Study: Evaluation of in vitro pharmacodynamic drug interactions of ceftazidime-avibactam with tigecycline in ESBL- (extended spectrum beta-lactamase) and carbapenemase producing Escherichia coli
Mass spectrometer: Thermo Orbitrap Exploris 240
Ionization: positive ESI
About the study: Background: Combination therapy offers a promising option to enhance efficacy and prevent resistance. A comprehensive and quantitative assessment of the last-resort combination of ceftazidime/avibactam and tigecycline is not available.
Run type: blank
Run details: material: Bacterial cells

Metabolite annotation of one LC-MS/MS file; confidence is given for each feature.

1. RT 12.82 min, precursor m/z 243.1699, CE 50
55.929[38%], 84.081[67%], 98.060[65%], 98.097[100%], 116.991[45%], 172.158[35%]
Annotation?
The ion is C12H23N2O3+.
Peak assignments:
- m/z 84.081 C5H10N+
- m/z 98.060 C5H8NO+
- m/z 98.097 C6H12N+

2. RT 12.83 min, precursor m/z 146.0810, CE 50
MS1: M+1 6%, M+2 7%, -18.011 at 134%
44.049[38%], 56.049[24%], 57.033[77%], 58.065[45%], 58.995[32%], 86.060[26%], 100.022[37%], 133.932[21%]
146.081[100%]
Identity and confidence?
The ion is C6H12NO3+.
Peak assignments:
- m/z 44.049 C2H6N+
- m/z 56.049 C3H6N+ (loss of C3H6O3)
- m/z 57.033 C3H5O+ (loss of C3H7NO2)
- m/z 58.065 C3H8N+ (loss of C3H4O3)
- m/z 86.060 C4H8NO+ (loss of C2H4O2)
- m/z 146.081 precursor

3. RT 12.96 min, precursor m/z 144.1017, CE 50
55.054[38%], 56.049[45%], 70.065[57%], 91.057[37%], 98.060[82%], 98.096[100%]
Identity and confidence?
The ion is C7H14NO2+.
Peak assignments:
- m/z 55.054 C4H7+ (loss of C3H7NO2)
- m/z 56.049 C3H6N+ (loss of C4H8O2)
- m/z 70.065 C4H8N+ (loss of C3H6O2)
- m/z 98.060 C5H8NO+ (loss of C2H6O)
- m/z 98.096 C6H12N+ (loss of CH2O2)

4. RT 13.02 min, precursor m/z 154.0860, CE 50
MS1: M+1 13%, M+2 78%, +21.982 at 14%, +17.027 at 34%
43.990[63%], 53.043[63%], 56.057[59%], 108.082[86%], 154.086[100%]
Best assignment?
The ion is C8H12NO2+.
Peak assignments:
- m/z 108.082 C7H10N+ (loss of CH2O2)
- m/z 154.086 precursor

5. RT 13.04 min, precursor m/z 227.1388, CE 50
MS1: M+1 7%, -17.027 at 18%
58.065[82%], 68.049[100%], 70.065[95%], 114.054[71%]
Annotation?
The ion is C11H19N2O3+.
Peak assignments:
- m/z 58.065 C3H8N+
- m/z 68.049 C4H6N+
- m/z 70.065 C4H8N+
